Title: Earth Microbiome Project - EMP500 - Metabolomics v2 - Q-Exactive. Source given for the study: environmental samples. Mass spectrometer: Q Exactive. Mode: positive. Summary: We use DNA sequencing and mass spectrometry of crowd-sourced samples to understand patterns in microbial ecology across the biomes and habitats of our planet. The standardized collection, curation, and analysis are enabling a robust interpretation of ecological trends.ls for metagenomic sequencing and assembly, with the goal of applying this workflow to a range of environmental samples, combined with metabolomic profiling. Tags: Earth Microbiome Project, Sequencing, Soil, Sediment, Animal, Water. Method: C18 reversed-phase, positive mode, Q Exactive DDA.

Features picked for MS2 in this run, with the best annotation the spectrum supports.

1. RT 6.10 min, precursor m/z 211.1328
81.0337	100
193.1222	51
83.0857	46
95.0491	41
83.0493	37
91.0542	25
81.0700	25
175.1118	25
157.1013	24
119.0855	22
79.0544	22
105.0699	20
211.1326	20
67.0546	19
Fragments: 193.1222 C12H17O2+, 95.0491 C6H7O+, 83.0857 C6H11+, 81.0337 C5H5O+. Ion formula C12H19O3+; adduct and structure open.

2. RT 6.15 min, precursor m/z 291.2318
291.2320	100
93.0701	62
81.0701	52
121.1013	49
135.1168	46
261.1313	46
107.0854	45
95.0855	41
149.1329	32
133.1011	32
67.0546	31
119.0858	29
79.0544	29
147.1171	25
Peaks explained: 135.1168 C10H15+, 93.0701 C7H9+, 81.0701 C6H9+. Ion formula C19H31O2+; adduct and structure open. Likely class: Fatty Acyls.

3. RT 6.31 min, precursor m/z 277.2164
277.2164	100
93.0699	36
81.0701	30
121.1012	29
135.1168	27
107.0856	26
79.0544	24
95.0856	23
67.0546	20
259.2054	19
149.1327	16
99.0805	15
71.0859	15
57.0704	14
Fragment formulas: 135.1168 C10H15+, 107.0856 C8H11+, 95.0856 C7H11+, 93.0699 C7H9+, 81.0701 C6H9+, 79.0544 C6H7+. Ion formula C18H29O2+; adduct and structure open.

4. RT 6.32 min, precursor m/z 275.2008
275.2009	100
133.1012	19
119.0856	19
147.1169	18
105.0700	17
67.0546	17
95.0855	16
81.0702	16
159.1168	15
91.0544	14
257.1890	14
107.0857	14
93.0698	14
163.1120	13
Main product ions: 147.1169 C11H15+, 133.1012 C10H13+, 119.0856 C9H11+, 105.0700 C8H9+. Ion formula C18H27O2+; adduct and structure open. Likely class: Fatty Acyls.

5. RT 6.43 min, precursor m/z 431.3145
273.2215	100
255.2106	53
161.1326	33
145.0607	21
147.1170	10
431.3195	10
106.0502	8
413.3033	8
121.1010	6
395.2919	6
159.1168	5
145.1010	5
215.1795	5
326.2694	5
Main product ions: 273.2215 C19H29O+, 255.2106 C19H27+. Ion formula C27H43O4+; adduct and structure open. Likely class: Steroids and steroid derivatives.
Ranked candidates for C27H42O4 [M+H]+: C=C1COC2(OC3CC4C5CCC6CC(O)CCC6(C)C5CCC4(C)C3C2C)C(O)C1 (in silico) (11%); none of these (89%)

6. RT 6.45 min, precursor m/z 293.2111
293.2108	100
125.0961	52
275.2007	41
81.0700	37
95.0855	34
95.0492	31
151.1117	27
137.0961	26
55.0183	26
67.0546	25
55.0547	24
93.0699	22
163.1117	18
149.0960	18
Main product ions: 275.2007 C18H27O2+, 125.0961 C8H13O+, 81.0700 C6H9+. Ion formula C18H29O3+; adduct and structure open. Likely class: Fatty Acyls.

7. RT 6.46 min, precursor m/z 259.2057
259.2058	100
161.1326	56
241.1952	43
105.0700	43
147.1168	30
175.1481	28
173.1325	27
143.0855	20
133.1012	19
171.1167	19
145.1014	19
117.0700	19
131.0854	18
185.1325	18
Fragments: 241.1952 C18H25+, 161.1326 C12H17+, 147.1168 C11H15+, 105.0700 C8H9+. Ion formula C18H27O+; adduct and structure open. Likely class: Fatty Acyls.

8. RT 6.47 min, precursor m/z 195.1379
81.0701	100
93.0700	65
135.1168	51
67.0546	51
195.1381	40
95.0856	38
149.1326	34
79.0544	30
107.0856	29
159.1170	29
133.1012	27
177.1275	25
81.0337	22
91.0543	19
Main product ions: 93.0700 C7H9+, 81.0701 C6H9+. Ion formula C12H19O2+; adduct and structure open.

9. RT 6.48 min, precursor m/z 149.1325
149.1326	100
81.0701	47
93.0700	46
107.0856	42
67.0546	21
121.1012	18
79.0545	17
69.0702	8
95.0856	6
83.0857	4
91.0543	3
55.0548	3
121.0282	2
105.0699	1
Assigned ions: 107.0856 C8H11+, 93.0700 C7H9+, 81.0701 C6H9+, 67.0546 C5H7+. Ion formula C11H17+; adduct and structure open.

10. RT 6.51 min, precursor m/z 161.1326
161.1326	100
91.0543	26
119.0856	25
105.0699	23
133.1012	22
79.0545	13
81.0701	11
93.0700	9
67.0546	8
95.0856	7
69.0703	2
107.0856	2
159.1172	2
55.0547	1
Assigned ions: 133.1012 C10H13+, 119.0856 C9H11+, 105.0699 C8H9+, 91.0543 C7H7+. Ion formula C12H17+; adduct and structure open.

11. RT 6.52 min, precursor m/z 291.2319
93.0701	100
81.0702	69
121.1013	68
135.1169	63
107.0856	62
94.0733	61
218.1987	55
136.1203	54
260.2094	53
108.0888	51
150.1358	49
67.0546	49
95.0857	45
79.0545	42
Ion formula C19H31O2+; adduct and structure open. May be an in-source fragment.

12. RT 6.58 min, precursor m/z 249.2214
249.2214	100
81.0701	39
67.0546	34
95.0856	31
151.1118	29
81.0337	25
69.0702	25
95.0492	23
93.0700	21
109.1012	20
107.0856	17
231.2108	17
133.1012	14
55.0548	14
Assigned ions: 151.1118 C10H15O+, 95.0856 C7H11+, 81.0701 C6H9+, 81.0337 C5H5O+, 69.0702 C5H9+, 67.0546 C5H7+. Ion formula C17H29O+; adduct and structure open.

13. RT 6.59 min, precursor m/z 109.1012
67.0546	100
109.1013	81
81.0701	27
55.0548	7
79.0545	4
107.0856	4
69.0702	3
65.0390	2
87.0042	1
Main product ions: 81.0701 C6H9+, 79.0545 C6H7+, 67.0546 C5H7+, 55.0548 C4H7+. Ion formula C8H13+; adduct and structure open. May be an in-source fragment.

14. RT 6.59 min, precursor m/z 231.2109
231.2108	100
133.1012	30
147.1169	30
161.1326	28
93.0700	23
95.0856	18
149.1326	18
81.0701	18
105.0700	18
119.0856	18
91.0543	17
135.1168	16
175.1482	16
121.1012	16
Peaks explained: 161.1326 C12H17+, 149.1326 C11H17+, 147.1169 C11H15+, 133.1012 C10H13+, 95.0856 C7H11+, 93.0700 C7H9+. Ion formula C17H27+; adduct and structure open.

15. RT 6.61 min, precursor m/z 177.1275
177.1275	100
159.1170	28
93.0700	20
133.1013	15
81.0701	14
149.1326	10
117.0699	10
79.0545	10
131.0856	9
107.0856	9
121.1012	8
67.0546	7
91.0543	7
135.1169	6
Fragment formulas: 159.1170 C12H15+, 133.1013 C10H13+, 93.0700 C7H9+, 81.0701 C6H9+. Ion formula C12H17O+; adduct and structure open.

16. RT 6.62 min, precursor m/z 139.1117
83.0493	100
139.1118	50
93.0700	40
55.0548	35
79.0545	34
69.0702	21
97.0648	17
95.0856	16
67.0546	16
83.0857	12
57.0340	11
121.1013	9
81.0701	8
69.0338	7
Assigned ions: 93.0700 C7H9+, 83.0493 C5H7O+. Ion formula C9H15O+; adduct and structure open.

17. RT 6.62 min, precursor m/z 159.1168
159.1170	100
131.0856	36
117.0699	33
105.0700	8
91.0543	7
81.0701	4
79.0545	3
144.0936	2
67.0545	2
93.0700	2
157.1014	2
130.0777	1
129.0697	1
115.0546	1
Peaks explained: 131.0856 C10H11+, 117.0699 C9H9+, 105.0700 C8H9+, 91.0543 C7H7+, 81.0701 C6H9+, 79.0545 C6H7+. Ion formula C12H15+; adduct and structure open.

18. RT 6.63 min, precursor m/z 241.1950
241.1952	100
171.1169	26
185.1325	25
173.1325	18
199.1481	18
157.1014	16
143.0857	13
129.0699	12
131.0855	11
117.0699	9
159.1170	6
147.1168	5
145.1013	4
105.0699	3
Assigned ions: 199.1481 C15H19+, 185.1325 C14H17+, 173.1325 C13H17+, 171.1169 C13H15+, 157.1014 C12H13+, 143.0857 C11H11+. Ion formula C18H25+; adduct and structure open.

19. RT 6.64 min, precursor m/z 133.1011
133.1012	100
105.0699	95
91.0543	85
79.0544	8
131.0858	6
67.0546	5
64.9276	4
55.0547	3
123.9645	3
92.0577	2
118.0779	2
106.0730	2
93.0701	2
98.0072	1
Main product ions: 105.0699 C8H9+, 91.0543 C7H7+. Ion formula C10H13+; adduct and structure open.

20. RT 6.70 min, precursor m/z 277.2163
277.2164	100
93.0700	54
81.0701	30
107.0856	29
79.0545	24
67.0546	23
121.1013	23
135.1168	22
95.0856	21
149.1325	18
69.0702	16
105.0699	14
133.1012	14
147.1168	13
Main product ions: 93.0700 C7H9+, 81.0701 C6H9+. Ion formula C18H29O2+; adduct and structure open.

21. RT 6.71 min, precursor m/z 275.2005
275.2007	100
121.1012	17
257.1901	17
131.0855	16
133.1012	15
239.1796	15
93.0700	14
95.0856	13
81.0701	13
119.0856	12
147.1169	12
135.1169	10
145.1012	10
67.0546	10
Main product ions: 257.1901 C18H25O+, 239.1796 C18H23+, 133.1012 C10H13+, 131.0855 C10H11+. Ion formula C18H27O2+; adduct and structure open.

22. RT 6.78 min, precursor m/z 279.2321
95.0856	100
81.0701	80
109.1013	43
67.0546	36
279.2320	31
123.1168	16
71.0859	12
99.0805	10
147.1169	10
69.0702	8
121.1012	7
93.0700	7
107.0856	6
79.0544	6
Fragments: 123.1168 C9H15+, 109.1013 C8H13+, 95.0856 C7H11+, 81.0701 C6H9+, 71.0859 C5H11+, 67.0546 C5H7+. Ion formula C18H31O2+; adduct and structure open. Likely class: Fatty Acyls. May be an in-source fragment.

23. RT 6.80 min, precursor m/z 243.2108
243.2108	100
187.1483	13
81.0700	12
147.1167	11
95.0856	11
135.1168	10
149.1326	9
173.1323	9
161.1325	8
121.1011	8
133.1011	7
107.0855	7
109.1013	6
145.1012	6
Fragments: 187.1483 C14H19+, 147.1167 C11H15+, 81.0700 C6H9+. Ion formula C18H27+; adduct and structure open.

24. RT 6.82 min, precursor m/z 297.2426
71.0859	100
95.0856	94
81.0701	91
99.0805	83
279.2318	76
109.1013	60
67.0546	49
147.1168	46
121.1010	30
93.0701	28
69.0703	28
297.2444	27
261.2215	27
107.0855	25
Fragment formulas: 279.2318 C18H31O2+, 109.1013 C8H13+, 99.0805 C6H11O+, 95.0856 C7H11+, 81.0701 C6H9+, 71.0859 C5H11+. Ion formula C18H33O3+; adduct and structure open.

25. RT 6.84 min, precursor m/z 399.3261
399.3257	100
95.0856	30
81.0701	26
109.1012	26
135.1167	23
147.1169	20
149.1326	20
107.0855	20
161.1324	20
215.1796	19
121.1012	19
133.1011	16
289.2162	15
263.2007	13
Fragment formulas: 95.0856 C7H11+, 81.0701 C6H9+. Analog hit: ChenoDeoxyCholic acid | CC(CCC(=O)O)C1CCC2C3C(O)CC4CC(O)CCC4(C)C3CCC12C | [M+H-2H2O]+ | delta +42.0470 | +C3H6. That gives C27H43O2+.

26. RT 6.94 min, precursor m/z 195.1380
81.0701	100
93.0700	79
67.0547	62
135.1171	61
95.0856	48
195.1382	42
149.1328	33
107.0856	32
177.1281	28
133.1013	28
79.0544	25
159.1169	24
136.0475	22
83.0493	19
Peaks explained: 93.0700 C7H9+, 81.0701 C6H9+. Ion formula C12H19O2+; adduct and structure open.

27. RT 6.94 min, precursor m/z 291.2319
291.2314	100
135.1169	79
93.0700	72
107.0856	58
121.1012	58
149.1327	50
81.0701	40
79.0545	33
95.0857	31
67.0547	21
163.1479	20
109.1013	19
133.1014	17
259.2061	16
Ion formula C19H31O2+; adduct and structure open. Likely class: Fatty Acyls.

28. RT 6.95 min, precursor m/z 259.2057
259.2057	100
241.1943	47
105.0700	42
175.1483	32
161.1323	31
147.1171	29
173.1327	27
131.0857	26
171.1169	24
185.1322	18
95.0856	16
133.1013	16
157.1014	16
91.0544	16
Ion formula C18H27O+; adduct and structure open. Likely class: Fatty Acyls.

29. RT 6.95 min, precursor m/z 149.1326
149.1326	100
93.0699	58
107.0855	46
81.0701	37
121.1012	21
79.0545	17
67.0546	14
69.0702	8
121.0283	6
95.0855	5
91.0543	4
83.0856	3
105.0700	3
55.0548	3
Fragments: 107.0855 C8H11+, 93.0699 C7H9+. Ion formula C11H17+; adduct and structure open. May be an in-source fragment.

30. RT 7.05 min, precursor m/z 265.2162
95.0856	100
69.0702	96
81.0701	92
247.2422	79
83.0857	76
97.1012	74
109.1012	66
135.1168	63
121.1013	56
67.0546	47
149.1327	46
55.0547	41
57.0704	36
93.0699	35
Fragments: 95.0856 C7H11+, 69.0702 C5H9+. Ion formula C17H29O2+; adduct and structure open.

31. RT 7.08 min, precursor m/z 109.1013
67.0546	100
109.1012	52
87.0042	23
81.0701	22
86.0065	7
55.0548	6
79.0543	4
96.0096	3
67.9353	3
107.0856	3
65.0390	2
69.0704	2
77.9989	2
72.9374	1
Fragment formulas: 81.0701 C6H9+, 67.0546 C5H7+, 55.0548 C4H7+. Ion formula C8H13+; adduct and structure open. May be an in-source fragment.

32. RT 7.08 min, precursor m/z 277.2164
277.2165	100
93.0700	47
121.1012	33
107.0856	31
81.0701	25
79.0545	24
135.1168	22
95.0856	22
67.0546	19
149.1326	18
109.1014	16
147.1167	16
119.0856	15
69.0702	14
Assigned ions: 107.0856 C8H11+, 93.0700 C7H9+. Ion formula C18H29O2+; adduct and structure open.

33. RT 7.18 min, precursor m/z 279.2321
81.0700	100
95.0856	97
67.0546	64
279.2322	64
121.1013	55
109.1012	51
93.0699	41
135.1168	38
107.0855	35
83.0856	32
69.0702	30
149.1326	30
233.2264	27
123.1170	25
Peaks explained: 135.1168 C10H15+, 109.1012 C8H13+, 95.0856 C7H11+, 93.0699 C7H9+, 81.0700 C6H9+, 67.0546 C5H7+. Ion formula C18H31O2+; adduct and structure open. Likely class: Fatty Acyls.
